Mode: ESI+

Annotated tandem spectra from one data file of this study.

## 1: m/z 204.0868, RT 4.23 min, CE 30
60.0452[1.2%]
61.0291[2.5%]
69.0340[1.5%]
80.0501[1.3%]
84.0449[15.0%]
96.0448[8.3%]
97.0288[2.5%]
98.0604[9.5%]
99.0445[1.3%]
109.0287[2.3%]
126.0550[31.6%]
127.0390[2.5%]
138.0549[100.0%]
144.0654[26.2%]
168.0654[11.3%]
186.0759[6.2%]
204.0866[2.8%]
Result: [M+H-H2O]+, C8H15NO6, CC(=O)NC1C(O)OC(CO)C(O)C1O, N-acetylglucosamine [level 2] Could also be N-Acetyl-D-Mannosamine (CC(=O)NC(C=O)C(O)C(O)C(O)CO). Compound class: Organic oxygen compounds > Organooxygen compounds.
Annotated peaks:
- 60.0452 C2H6NO+
- 61.0291 C2H5O2+
- 84.0449 C4H6NO+
- 96.0448 C5H6NO+
- 97.0288 C5H5O2+
- 98.0604 C5H8NO+
- 99.0445 C5H7O2+
- 109.0287 C6H5O2+
- 126.0550 C6H8NO2+
- 127.0390 C6H7O3+
- 138.0549 C7H8NO2+
- 144.0654 C6H10NO3+
- 168.0654 C8H10NO3+
- 186.0759 C8H12NO4+
- 204.0866 C8H14NO5+ precursor

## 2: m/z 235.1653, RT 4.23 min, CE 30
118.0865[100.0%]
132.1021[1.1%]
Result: The ion is C10H23N2O4+. Another ion of the same compound would help confirm this.
Annotated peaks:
- 118.0865 C5H12NO2+

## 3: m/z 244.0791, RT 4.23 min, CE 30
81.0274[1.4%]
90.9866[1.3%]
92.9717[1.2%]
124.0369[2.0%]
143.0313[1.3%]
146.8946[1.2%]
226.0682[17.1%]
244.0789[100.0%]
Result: C8H15NNaO6+; most likely C8H15NO6 as [M+Na]+. No structure assigned. Likely class: Organooxygen compounds.
Candidates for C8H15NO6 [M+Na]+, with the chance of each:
- N-Acetyl-D-Mannosamine, CC(=O)NC(C=O)C(O)C(O)C(O)CO 20%
- N#CCC(O)C(O)C(O)C(O)C(O)CO (in silico) 9%
- N-acetylglucosamine, CC(=O)NC1C(O)OC(CO)C(O)C1O 7%
- other 64%
Annotated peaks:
- 124.0369 C4H7NNaO2+
- 143.0313 C4H8NaO4+
- 226.0682 C8H13NNaO5+
- 244.0789 C8H15NNaO6+ precursor

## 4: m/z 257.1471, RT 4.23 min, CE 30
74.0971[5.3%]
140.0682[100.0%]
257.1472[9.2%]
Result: The ion is C10H22N2NaO4+. Likely class: Carboxylic acids and derivatives.
Annotated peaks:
- 74.0971 C4H12N+
- 140.0682 C5H11NNaO2+
- 257.1472 C10H22N2NaO4+ precursor

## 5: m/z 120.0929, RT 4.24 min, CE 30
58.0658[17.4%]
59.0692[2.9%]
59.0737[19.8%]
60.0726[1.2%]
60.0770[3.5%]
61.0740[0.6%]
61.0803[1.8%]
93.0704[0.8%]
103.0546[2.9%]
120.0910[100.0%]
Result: Not annotated.

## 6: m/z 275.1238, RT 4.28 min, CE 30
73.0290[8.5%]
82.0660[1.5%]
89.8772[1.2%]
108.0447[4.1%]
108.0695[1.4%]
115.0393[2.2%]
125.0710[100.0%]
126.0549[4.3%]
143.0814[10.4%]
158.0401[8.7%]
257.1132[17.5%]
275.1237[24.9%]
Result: C11H19N2O6+; most likely C11H18N2O6 as [M+H]+. No structure assigned.
Annotated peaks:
- 73.0290 C3H5O2+
- 108.0447 C6H6NO+
- 125.0710 C6H9N2O+
- 126.0549 C6H8NO2+
- 143.0814 C6H11N2O2+
- 257.1132 C11H17N2O5+
- 275.1237 C11H19N2O6+ precursor

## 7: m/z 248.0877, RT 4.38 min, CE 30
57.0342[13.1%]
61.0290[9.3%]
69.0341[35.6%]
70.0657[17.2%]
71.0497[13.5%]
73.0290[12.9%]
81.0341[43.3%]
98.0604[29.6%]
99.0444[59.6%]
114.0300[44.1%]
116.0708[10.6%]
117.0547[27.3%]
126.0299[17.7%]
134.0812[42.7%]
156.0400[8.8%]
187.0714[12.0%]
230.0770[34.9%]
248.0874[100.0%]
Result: C8H14N3O6+; most likely C8H13N3O6 as [M+H]+. No structure assigned.
Annotated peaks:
- 57.0342 C3H5O+
- 61.0290 C2H5O2+
- 69.0341 C4H5O+
- 70.0657 C4H8N+
- 71.0497 C4H7O+
- 73.0290 C3H5O2+
- 81.0341 C5H5O+
- 98.0604 C5H8NO+
- 99.0444 C5H7O2+
- 114.0300 C3H4N3O2+
- 116.0708 C5H10NO2+
- 117.0547 C5H9O3+
- 126.0299 C4H4N3O2+
- 134.0812 C5H12NO3+
- 156.0400 C5H6N3O3+
- 187.0714 C7H11N2O4+
- 230.0770 C8H12N3O5+
- 248.0874 C8H14N3O6+ precursor

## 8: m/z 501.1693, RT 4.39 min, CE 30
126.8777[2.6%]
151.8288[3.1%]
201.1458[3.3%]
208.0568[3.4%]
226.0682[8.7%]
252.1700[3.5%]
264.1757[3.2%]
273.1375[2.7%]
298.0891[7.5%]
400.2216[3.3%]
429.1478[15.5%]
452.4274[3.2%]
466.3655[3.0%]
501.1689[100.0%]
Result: The ion is C19H30N2NaO12+. Another ion of the same compound would help confirm this.
Annotated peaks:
- 226.0682 C8H13NNaO5+
- 429.1478 C16H26N2NaO10+
- 501.1689 C19H30N2NaO12+ precursor

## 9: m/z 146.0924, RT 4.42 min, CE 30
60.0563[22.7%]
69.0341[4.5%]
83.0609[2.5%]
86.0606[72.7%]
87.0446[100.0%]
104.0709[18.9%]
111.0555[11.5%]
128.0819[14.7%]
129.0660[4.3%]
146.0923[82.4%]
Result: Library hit: 4-guanidinobutanoic acid; C5H11N3O2; [M+H]+; N=C(N)NCCCC(=O)O.
Annotated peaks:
- 69.0341 C4H5O+
- 83.0609 C4H7N2+
- 86.0606 C4H8NO+
- 87.0446 C4H7O2+
- 104.0709 C4H10NO2+
- 111.0555 C5H7N2O+
- 128.0819 C5H10N3O+
- 129.0660 C5H9N2O2+
- 146.0923 C5H12N3O2+ precursor

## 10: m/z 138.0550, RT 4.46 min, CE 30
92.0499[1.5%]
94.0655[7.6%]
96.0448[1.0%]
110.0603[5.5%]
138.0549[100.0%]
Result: The ion is C7H8NO2+.
Annotated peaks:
- 92.0499 C6H6N+
- 94.0655 C6H8N+
- 96.0448 C5H6NO+
- 110.0603 C6H8NO+
- 138.0549 C7H8NO2+ precursor

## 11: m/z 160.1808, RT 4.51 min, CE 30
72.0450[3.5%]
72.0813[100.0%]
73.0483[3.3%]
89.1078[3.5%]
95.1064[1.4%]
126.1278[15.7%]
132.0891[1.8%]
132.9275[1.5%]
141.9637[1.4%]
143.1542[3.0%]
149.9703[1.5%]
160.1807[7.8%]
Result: The ion is C8H22N3+.
Annotated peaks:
- 72.0813 C4H10N+
- 160.1807 C8H22N3+ precursor

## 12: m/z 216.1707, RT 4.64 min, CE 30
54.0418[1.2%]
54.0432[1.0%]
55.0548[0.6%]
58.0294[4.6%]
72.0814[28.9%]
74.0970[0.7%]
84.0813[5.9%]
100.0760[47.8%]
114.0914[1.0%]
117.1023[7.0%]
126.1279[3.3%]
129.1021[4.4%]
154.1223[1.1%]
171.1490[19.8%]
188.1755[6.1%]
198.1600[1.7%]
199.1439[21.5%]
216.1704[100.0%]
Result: The ion is C10H22N3O2+. Likely class: Carboxylic acids and derivatives.
Annotated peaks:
- 58.0294 C2H4NO+
- 72.0814 C4H10N+
- 84.0813 C5H10N+
- 100.0760 C5H10NO+
- 117.1023 C5H13N2O+
- 126.1279 C8H16N+
- 129.1021 C6H13N2O+
- 171.1490 C9H19N2O+
- 188.1755 C9H22N3O+
- 199.1439 C10H19N2O2+
- 216.1704 C10H22N3O2+ precursor

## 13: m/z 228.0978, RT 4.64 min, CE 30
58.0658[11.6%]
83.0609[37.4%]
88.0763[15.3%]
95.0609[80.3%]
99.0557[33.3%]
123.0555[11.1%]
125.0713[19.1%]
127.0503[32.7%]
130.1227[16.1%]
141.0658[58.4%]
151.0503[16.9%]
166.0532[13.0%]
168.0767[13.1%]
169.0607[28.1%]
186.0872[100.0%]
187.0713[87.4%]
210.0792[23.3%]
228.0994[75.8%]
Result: The ion is C9H14N3O4+.
Annotated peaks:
- 58.0658 C3H8N+
- 83.0609 C4H7N2+
- 88.0763 C4H10NO+
- 95.0609 C5H7N2+
- 99.0557 C4H7N2O+
- 123.0555 C6H7N2O+
- 125.0713 C6H9N2O+
- 127.0503 C5H7N2O2+
- 141.0658 C6H9N2O2+
- 151.0503 C7H7N2O2+
- 168.0767 C7H10N3O2+
- 169.0607 C7H9N2O3+
- 186.0872 C7H12N3O3+
- 187.0713 C7H11N2O4+
- 228.0994 C9H14N3O4+ precursor

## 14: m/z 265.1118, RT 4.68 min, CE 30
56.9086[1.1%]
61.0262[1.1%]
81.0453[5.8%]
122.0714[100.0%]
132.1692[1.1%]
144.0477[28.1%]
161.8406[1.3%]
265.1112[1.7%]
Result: The ion is C12H17N4OS+. Likely class: Diazines.
Annotated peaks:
- 81.0453 C4H5N2+
- 122.0714 C6H8N3+
- 144.0477 C6H10NOS+
- 265.1112 C12H17N4OS+ precursor

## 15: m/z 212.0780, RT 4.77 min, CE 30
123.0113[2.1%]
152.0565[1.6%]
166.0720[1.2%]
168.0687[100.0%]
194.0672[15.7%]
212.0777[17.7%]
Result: Unknown.

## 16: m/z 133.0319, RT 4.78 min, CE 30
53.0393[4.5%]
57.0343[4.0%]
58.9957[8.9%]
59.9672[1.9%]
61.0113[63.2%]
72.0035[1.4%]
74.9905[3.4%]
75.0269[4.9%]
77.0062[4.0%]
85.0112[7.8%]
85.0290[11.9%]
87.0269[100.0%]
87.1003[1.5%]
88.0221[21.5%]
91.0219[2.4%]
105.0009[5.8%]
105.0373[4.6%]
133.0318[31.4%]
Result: C5H9O2S+; most likely C5H8O2S as [M+H]+. No structure assigned. Likely class: Lactones.
Candidates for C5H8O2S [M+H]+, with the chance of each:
- 3-methylsulfanyloxolan-2-one, CSC1CCOC1=O 42%
- other 58%
Annotated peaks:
- 53.0393 C4H5+
- 58.9957 C2H3S+
- 61.0113 C2H5S+
- 75.0269 C3H7S+
- 85.0112 C4H5S+
- 85.0290 C4H5O2+
- 87.0269 C4H7S+
- 105.0009 C3H5O2S+
- 105.0373 C4H9OS+
- 133.0318 C5H9O2S+ precursor

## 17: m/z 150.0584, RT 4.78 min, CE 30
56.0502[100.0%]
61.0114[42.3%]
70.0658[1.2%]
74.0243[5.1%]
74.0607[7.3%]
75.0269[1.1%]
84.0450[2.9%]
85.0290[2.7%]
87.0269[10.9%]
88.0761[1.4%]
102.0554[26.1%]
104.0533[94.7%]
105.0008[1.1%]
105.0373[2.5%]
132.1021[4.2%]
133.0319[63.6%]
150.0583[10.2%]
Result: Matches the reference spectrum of Methionine. Formula C5H11NO2S, ion [M+H]+, structure CSCCC(N)C(=O)O. Compound class: Carboxylic acids and derivatives.
Annotated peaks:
- 56.0502 C3H6N+
- 61.0114 C2H5S+
- 74.0243 C2H4NO2+
- 74.0607 C3H8NO+
- 84.0450 C4H6NO+
- 85.0290 C4H5O2+
- 87.0269 C4H7S+
- 102.0554 C4H8NO2+
- 104.0533 C4H10NS+
- 105.0373 C4H9OS+
- 133.0319 C5H9O2S+
- 150.0583 C5H12NO2S+ precursor

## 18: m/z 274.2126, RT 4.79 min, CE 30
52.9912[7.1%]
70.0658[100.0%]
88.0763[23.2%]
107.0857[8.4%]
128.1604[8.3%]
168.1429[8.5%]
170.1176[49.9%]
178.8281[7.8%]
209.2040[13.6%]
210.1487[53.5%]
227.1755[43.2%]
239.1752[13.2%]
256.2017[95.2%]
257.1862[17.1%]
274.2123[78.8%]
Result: The ion is C13H28N3O3+.
Annotated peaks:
- 70.0658 C4H8N+
- 88.0763 C4H10NO+
- 107.0857 C8H11+
- 170.1176 C9H16NO2+
- 210.1487 C12H20NO2+
- 227.1755 C12H23N2O2+
- 239.1752 C13H23N2O2+
- 256.2017 C13H26N3O2+
- 257.1862 C13H25N2O3+
- 274.2123 C13H28N3O3+ precursor

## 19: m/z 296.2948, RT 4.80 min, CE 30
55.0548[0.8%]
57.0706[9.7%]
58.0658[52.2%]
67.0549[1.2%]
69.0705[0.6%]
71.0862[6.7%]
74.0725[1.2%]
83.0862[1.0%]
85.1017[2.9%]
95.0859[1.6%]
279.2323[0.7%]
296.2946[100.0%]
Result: The ion is C19H38NO+.
Annotated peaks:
- 57.0706 C4H9+
- 58.0658 C3H8N+
- 71.0862 C5H11+
- 85.1017 C6H13+
- 296.2946 C19H38NO+ precursor

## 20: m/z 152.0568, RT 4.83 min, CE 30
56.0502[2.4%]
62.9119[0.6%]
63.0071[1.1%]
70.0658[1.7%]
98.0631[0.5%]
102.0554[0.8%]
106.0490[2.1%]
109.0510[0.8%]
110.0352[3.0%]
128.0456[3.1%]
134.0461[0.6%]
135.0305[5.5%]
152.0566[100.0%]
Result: The ion is C5H6N5O+. Likely class: Imidazopyrimidines.
Annotated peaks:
- 56.0502 C3H6N+
- 109.0510 C4H5N4+
- 110.0352 C4H4N3O+
- 134.0461 C5H4N5+
- 135.0305 C5H3N4O+
- 152.0566 C5H6N5O+ precursor

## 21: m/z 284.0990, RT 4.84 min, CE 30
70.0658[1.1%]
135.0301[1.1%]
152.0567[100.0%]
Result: C10H14N5O5+; most likely C10H13N5O5 as [M+H]+. No structure assigned.
Candidates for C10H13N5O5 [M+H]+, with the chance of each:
- Guanosine, Nc1nc2c(ncn2C2OC(CO)C(O)C2O)c(=O)[nH]1 32%
- Crotonoside, Nc1nc(O)nc2c1ncn2C1OC(CO)C(O)C1O 6%
- other 62%
Annotated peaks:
- 152.0567 C5H6N5O+

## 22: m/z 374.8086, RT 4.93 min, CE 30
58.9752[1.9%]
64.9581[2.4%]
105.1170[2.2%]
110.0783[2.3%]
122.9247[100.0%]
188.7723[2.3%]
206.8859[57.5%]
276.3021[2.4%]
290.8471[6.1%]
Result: Not annotated.

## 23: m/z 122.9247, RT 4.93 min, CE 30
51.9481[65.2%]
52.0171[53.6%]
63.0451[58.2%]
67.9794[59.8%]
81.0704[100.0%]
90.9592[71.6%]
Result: Unassigned.

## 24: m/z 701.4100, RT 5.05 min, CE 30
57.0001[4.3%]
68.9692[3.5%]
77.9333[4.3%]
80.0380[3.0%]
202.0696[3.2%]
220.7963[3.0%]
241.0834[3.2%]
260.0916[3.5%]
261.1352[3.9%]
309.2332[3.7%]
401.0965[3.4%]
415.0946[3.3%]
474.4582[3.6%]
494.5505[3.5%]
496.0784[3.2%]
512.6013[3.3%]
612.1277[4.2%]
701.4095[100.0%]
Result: No annotation.

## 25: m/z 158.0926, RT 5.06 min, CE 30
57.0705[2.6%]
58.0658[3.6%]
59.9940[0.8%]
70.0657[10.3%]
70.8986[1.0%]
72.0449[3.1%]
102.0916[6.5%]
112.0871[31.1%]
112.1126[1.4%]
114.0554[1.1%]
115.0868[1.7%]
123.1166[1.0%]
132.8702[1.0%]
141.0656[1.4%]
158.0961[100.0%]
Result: No annotation.

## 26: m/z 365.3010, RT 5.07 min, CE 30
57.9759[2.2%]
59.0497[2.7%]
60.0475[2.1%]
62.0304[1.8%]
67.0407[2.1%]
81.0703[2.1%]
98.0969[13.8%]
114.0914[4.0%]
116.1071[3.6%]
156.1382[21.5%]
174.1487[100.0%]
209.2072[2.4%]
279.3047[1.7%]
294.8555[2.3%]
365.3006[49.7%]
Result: C18H41N2O5+; most likely C18H40N2O5 as [M+H]+. No structure assigned.
Candidates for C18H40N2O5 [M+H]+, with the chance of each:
- CC(O)CN(CC(C)O)CC(C)OC(C)CN(CC(C)O)CC(C)O 42%
- CC(O)CN(CC(C)O)C(C)COCC(C)N(CC(C)O)CC(C)O (in silico) 8%
- other 50%
Annotated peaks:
- 98.0969 C6H12N+
- 114.0914 C6H12NO+
- 156.1382 C9H18NO+
- 174.1487 C9H20NO2+
- 365.3006 C18H41N2O5+ precursor

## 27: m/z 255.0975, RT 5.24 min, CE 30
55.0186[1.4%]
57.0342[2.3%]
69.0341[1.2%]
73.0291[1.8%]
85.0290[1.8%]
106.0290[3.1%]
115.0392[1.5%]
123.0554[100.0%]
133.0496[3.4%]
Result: Level 2: Nicotinamide riboside | C11H15N2O5 | [M]+ | NC(=O)c1ccc[n+](C2OC(CO)C(O)C2O)c1. (Organic oxygen compounds / Organooxygen compounds).
Annotated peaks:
- 55.0186 C3H3O+
- 57.0342 C3H5O+
- 69.0341 C4H5O+
- 73.0291 C3H5O2+
- 85.0290 C4H5O2+
- 106.0290 C6H4NO+
- 115.0392 C5H7O3+
- 123.0554 C6H7N2O+
- 133.0496 C5H9O4+

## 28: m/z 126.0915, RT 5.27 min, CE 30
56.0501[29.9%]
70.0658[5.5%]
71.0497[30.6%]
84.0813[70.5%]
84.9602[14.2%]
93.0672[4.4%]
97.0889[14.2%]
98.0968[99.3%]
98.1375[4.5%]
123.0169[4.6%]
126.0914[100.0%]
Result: The ion is C7H12NO+.
Annotated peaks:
- 56.0501 C3H6N+
- 70.0658 C4H8N+
- 71.0497 C4H7O+
- 84.0813 C5H10N+
- 98.0968 C6H12N+
- 126.0914 C7H12NO+ precursor

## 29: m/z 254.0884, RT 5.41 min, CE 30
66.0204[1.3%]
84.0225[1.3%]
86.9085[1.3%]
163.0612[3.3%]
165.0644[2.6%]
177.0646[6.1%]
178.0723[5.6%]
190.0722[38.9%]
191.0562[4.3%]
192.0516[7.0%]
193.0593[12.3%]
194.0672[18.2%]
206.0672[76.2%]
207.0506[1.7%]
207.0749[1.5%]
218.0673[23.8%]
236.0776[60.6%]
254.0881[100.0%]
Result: C9H12N5O4+; most likely C9H11N5O4 as [M+H]+. No structure assigned. Likely class: Pteridines and derivatives.
Candidates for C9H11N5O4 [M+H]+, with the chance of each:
- Neopterin, Nc1nc(O)c2nc(C(O)C(O)CO)cnc2n1 30%
- Nc1nc2nc(C(O)C(O)CO)cnc2c(=O)[nH]1 25%
- other 45%
Annotated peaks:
- 163.0612 C7H7N4O+
- 178.0723 C7H8N5O+
- 190.0722 C8H8N5O+
- 191.0562 C8H7N4O2+
- 192.0516 C7H6N5O2+
- 193.0593 C7H7N5O2+•
- 194.0672 C7H8N5O2+
- 206.0672 C8H8N5O2+
- 218.0673 C9H8N5O2+
- 236.0776 C9H10N5O3+
- 254.0881 C9H12N5O4+ precursor
